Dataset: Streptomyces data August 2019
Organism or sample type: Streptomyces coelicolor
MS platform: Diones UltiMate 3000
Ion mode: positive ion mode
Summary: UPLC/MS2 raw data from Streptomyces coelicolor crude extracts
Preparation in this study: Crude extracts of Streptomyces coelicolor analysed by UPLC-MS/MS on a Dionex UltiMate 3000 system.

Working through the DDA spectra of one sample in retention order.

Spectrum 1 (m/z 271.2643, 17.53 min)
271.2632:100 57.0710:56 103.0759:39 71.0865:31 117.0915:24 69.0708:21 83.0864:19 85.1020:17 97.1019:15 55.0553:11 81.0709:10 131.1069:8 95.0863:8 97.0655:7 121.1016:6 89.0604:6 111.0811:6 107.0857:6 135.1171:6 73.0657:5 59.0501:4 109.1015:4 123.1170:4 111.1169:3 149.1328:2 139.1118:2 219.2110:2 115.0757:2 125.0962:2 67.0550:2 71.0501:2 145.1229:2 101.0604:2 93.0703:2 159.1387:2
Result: Likely formula C17H34O2 ([M+H]+, ion C17H35O2+).
Peak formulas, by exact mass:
- 55.0553 C4H7+
- 57.0710 C4H9+
- 59.0501 C3H7O+
- 69.0708 C5H9+
- 71.0865 C5H11+
- 73.0657 C4H9O+
- 81.0709 C6H9+
- 83.0864 C6H11+
- 85.1020 C6H13+
- 95.0863 C7H11+
- 97.0655 C6H9O+
- 97.1019 C7H13+
- 103.0759 C5H11O2+
- 107.0857 C8H11+
- 109.1015 C8H13+
- 111.0811 C7H11O+
- 111.1169 C8H15+
- 115.0757 C6H11O2+
- 117.0915 C6H13O2+
- 121.1016 C9H13+
- 123.1170 C9H15+
- 125.0962 C8H13O+
- 131.1069 C7H15O2+
- 135.1171 C10H15+
- 139.1118 C9H15O+
- 149.1328 C11H17+
- 271.2632 precursor
Chance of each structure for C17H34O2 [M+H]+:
- Methyl hexadecanoate, CCCCCCCCCCCCCCCC(=O)OC 0.38
- none of these 0.62

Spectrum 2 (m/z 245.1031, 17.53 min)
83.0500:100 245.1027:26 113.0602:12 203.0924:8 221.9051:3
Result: The ion is C11H17O6+.
Peak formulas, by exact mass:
- 83.0500 C5H7O+
- 113.0602 C6H9O2+
- 203.0924 C9H15O5+
- 245.1027 precursor

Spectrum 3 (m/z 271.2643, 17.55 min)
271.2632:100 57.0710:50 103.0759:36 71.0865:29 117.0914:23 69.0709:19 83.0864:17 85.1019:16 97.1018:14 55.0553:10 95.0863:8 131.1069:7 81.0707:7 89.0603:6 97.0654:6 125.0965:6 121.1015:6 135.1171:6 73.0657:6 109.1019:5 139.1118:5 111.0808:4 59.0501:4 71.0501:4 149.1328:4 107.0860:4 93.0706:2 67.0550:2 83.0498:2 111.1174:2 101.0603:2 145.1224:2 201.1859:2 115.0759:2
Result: Likely formula C17H34O2 ([M+H]+, ion C17H35O2+). Likely class: Fatty Acyls.
Peak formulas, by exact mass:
- 55.0553 C4H7+
- 57.0710 C4H9+
- 59.0501 C3H7O+
- 67.0550 C5H7+
- 69.0709 C5H9+
- 71.0501 C4H7O+
- 71.0865 C5H11+
- 73.0657 C4H9O+
- 81.0707 C6H9+
- 83.0498 C5H7O+
- 83.0864 C6H11+
- 85.1019 C6H13+
- 93.0706 C7H9+
- 95.0863 C7H11+
- 97.0654 C6H9O+
- 97.1018 C7H13+
- 103.0759 C5H11O2+
- 107.0860 C8H11+
- 109.1019 C8H13+
- 111.0808 C7H11O+
- 111.1174 C8H15+
- 117.0914 C6H13O2+
- 121.1015 C9H13+
- 125.0965 C8H13O+
- 131.1069 C7H15O2+
- 135.1171 C10H15+
- 139.1118 C9H15O+
- 149.1328 C11H17+
- 271.2632 precursor
Chance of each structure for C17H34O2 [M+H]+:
- Methyl hexadecanoate, CCCCCCCCCCCCCCCC(=O)OC 0.38
- none of these 0.62

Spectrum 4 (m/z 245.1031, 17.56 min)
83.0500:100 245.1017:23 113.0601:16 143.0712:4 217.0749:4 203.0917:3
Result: The ion is C11H17O6+.
Peak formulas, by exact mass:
- 83.0500 C5H7O+
- 113.0601 C6H9O2+
- 245.1017 precursor

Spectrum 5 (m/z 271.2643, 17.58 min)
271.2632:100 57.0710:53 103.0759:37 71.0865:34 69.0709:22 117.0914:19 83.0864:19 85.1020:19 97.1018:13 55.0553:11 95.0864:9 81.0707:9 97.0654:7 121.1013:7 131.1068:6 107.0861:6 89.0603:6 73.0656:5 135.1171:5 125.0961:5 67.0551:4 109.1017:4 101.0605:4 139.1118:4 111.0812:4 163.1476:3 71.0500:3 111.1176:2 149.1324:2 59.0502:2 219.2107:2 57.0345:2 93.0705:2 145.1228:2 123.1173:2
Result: Likely formula C17H34O2 ([M+H]+, ion C17H35O2+).
Peak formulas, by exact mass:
- 55.0553 C4H7+
- 57.0710 C4H9+
- 59.0502 C3H7O+
- 67.0551 C5H7+
- 69.0709 C5H9+
- 71.0500 C4H7O+
- 71.0865 C5H11+
- 73.0656 C4H9O+
- 81.0707 C6H9+
- 83.0864 C6H11+
- 85.1020 C6H13+
- 95.0864 C7H11+
- 97.0654 C6H9O+
- 97.1018 C7H13+
- 101.0605 C5H9O2+
- 103.0759 C5H11O2+
- 107.0861 C8H11+
- 109.1017 C8H13+
- 111.0812 C7H11O+
- 111.1176 C8H15+
- 117.0914 C6H13O2+
- 121.1013 C9H13+
- 125.0961 C8H13O+
- 131.1068 C7H15O2+
- 135.1171 C10H15+
- 139.1118 C9H15O+
- 149.1324 C11H17+
- 271.2632 precursor
Chance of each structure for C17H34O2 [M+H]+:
- Methyl hexadecanoate, CCCCCCCCCCCCCCCC(=O)OC 0.38
- none of these 0.62

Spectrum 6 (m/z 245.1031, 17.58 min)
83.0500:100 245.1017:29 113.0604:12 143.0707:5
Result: The ion is C11H17O6+.
Peak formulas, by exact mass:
- 83.0500 C5H7O+
- 113.0604 C6H9O2+
- 143.0707 C7H11O3+
- 245.1017 precursor

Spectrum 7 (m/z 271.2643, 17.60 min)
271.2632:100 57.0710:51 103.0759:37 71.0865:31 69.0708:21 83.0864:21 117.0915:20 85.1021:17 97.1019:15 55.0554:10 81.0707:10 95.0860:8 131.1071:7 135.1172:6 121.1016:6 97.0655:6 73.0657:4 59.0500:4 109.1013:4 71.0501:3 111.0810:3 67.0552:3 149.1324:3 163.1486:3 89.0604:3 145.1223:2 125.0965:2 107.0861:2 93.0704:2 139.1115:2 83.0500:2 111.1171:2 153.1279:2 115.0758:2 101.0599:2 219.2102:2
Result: Likely formula C17H34O2 ([M+H]+, ion C17H35O2+).
Peak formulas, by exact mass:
- 55.0554 C4H7+
- 57.0710 C4H9+
- 59.0500 C3H7O+
- 67.0552 C5H7+
- 69.0708 C5H9+
- 71.0501 C4H7O+
- 71.0865 C5H11+
- 73.0657 C4H9O+
- 81.0707 C6H9+
- 83.0864 C6H11+
- 85.1021 C6H13+
- 93.0704 C7H9+
- 95.0860 C7H11+
- 97.0655 C6H9O+
- 97.1019 C7H13+
- 103.0759 C5H11O2+
- 107.0861 C8H11+
- 109.1013 C8H13+
- 111.0810 C7H11O+
- 117.0915 C6H13O2+
- 121.1016 C9H13+
- 125.0965 C8H13O+
- 131.1071 C7H15O2+
- 135.1172 C10H15+
- 145.1223 C8H17O2+
- 149.1324 C11H17+
- 271.2632 precursor
Chance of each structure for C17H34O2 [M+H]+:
- Methyl hexadecanoate, CCCCCCCCCCCCCCCC(=O)OC 0.38
- none of these 0.62

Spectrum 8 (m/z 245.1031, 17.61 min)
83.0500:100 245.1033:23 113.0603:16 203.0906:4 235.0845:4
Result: The ion is C11H17O6+.
Peak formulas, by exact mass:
- 83.0500 C5H7O+
- 113.0603 C6H9O2+
- 245.1033 precursor

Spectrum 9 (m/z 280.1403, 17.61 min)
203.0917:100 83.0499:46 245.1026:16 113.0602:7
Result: Likely formula C11H18O7 ([M+NH4]+, ion C11H22NO7+).
Peak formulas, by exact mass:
- 83.0499 C5H7O+
- 113.0602 C6H9O2+
- 203.0917 C9H15O5+
- 245.1026 C11H17O6+
Chance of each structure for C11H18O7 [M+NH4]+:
- [2,2-bis(acetyloxymethyl)-3-hydroxypropyl] acetate, CC(=O)OCC(CO)(COC(C)=O)COC(C)=O (in silico) 0.14
- methyl 2,2-bis(acetyloxymethyl)-4-hydroxybutanoate, COC(=O)C(CCO)(COC(C)=O)COC(C)=O 0.08
- none of these 0.78

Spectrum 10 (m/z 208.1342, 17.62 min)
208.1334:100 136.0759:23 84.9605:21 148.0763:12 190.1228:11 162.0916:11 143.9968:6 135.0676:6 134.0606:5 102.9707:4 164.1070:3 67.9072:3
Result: The ion is C12H18NO2+.
Peak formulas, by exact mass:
- 134.0606 C8H8NO+
- 136.0759 C8H10NO+
- 148.0763 C9H10NO+
- 162.0916 C10H12NO+
- 164.1070 C10H14NO+
- 190.1228 C12H16NO+
- 208.1334 precursor

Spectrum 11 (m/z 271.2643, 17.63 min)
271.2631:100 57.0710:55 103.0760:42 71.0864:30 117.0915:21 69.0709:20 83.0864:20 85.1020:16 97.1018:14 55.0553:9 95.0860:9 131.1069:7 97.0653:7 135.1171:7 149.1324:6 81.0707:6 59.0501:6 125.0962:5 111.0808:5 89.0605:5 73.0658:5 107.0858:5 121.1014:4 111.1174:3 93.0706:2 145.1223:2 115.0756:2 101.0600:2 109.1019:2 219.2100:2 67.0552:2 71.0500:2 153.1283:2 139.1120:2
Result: Likely formula C17H34O2 ([M+H]+, ion C17H35O2+).
Peak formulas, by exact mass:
- 55.0553 C4H7+
- 57.0710 C4H9+
- 59.0501 C3H7O+
- 69.0709 C5H9+
- 71.0864 C5H11+
- 73.0658 C4H9O+
- 81.0707 C6H9+
- 83.0864 C6H11+
- 85.1020 C6H13+
- 93.0706 C7H9+
- 95.0860 C7H11+
- 97.0653 C6H9O+
- 97.1018 C7H13+
- 103.0760 C5H11O2+
- 107.0858 C8H11+
- 111.0808 C7H11O+
- 111.1174 C8H15+
- 117.0915 C6H13O2+
- 121.1014 C9H13+
- 125.0962 C8H13O+
- 131.1069 C7H15O2+
- 135.1171 C10H15+
- 149.1324 C11H17+
- 271.2631 precursor
Chance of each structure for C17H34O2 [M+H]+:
- Methyl hexadecanoate, CCCCCCCCCCCCCCCC(=O)OC 0.38
- none of these 0.62

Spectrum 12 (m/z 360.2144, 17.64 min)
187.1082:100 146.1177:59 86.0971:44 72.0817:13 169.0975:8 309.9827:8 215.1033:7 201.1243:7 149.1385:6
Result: Likely formula C16H29N3O6 ([M+H]+, ion C16H30N3O6+).
Peak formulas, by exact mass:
- 72.0817 C4H10N+
- 86.0971 C5H12N+
- 146.1177 C7H16NO2+
- 169.0975 C8H13N2O2+
- 187.1082 C8H15N2O3+
- 201.1243 C9H17N2O3+
- 215.1033 C9H15N2O4+

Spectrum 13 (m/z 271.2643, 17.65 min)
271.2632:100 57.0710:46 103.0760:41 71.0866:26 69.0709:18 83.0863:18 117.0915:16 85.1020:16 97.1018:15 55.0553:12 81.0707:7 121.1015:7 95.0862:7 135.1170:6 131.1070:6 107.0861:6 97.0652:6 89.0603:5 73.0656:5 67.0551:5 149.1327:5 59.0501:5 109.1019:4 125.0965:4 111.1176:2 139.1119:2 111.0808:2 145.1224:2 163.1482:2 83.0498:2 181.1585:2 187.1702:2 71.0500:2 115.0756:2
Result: Likely formula C17H34O2 ([M+H]+, ion C17H35O2+). Likely class: Fatty Acyls.
Peak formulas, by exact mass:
- 55.0553 C4H7+
- 57.0710 C4H9+
- 59.0501 C3H7O+
- 67.0551 C5H7+
- 69.0709 C5H9+
- 71.0866 C5H11+
- 73.0656 C4H9O+
- 81.0707 C6H9+
- 83.0863 C6H11+
- 85.1020 C6H13+
- 95.0862 C7H11+
- 97.0652 C6H9O+
- 97.1018 C7H13+
- 103.0760 C5H11O2+
- 107.0861 C8H11+
- 109.1019 C8H13+
- 111.0808 C7H11O+
- 111.1176 C8H15+
- 117.0915 C6H13O2+
- 121.1015 C9H13+
- 125.0965 C8H13O+
- 131.1070 C7H15O2+
- 135.1170 C10H15+
- 139.1119 C9H15O+
- 145.1224 C8H17O2+
- 149.1327 C11H17+
- 271.2632 precursor
Chance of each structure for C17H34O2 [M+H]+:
- Methyl hexadecanoate, CCCCCCCCCCCCCCCC(=O)OC 0.38
- none of these 0.62

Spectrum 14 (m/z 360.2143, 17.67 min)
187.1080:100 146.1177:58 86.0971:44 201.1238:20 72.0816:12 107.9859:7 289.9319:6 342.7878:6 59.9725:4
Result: Likely formula C16H29N3O6 ([M+H]+, ion C16H30N3O6+). Likely class: Polypeptides.
Peak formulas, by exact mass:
- 72.0816 C4H10N+
- 86.0971 C5H12N+
- 146.1177 C7H16NO2+
- 187.1080 C8H15N2O3+
- 201.1238 C9H17N2O3+

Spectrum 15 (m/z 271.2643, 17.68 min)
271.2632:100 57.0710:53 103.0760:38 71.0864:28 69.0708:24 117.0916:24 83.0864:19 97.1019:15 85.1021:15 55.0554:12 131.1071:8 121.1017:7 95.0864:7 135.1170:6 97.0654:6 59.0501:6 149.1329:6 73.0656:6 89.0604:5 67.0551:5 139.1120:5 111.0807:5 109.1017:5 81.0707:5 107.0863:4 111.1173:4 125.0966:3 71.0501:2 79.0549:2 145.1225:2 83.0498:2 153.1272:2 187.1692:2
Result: Likely formula C17H34O2 ([M+H]+, ion C17H35O2+).
Peak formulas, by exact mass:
- 55.0554 C4H7+
- 57.0710 C4H9+
- 59.0501 C3H7O+
- 67.0551 C5H7+
- 69.0708 C5H9+
- 71.0501 C4H7O+
- 71.0864 C5H11+
- 73.0656 C4H9O+
- 81.0707 C6H9+
- 83.0864 C6H11+
- 85.1021 C6H13+
- 95.0864 C7H11+
- 97.0654 C6H9O+
- 97.1019 C7H13+
- 103.0760 C5H11O2+
- 107.0863 C8H11+
- 109.1017 C8H13+
- 111.0807 C7H11O+
- 111.1173 C8H15+
- 117.0916 C6H13O2+
- 121.1017 C9H13+
- 125.0966 C8H13O+
- 131.1071 C7H15O2+
- 135.1170 C10H15+
- 139.1120 C9H15O+
- 149.1329 C11H17+
- 271.2632 precursor
Chance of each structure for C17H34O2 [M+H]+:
- Methyl hexadecanoate, CCCCCCCCCCCCCCCC(=O)OC 0.38
- none of these 0.62

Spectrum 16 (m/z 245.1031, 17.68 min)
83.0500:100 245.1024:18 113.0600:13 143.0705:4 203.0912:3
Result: The ion is C11H17O6+.
Peak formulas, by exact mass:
- 83.0500 C5H7O+
- 113.0600 C6H9O2+
- 245.1024 precursor

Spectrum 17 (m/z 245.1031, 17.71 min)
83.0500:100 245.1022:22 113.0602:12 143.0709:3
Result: The ion is C11H17O6+.
Peak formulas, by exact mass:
- 83.0500 C5H7O+
- 113.0602 C6H9O2+
- 245.1022 precursor

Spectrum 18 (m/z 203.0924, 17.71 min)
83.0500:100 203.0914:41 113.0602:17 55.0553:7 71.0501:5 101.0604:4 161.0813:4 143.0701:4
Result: The ion is C9H15O5+. Likely class: Carboxylic acids and derivatives.
Peak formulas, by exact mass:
- 55.0553 C4H7+
- 71.0501 C4H7O+
- 83.0500 C5H7O+
- 101.0604 C5H9O2+
- 113.0602 C6H9O2+
- 161.0813 C7H13O4+
- 203.0914 precursor
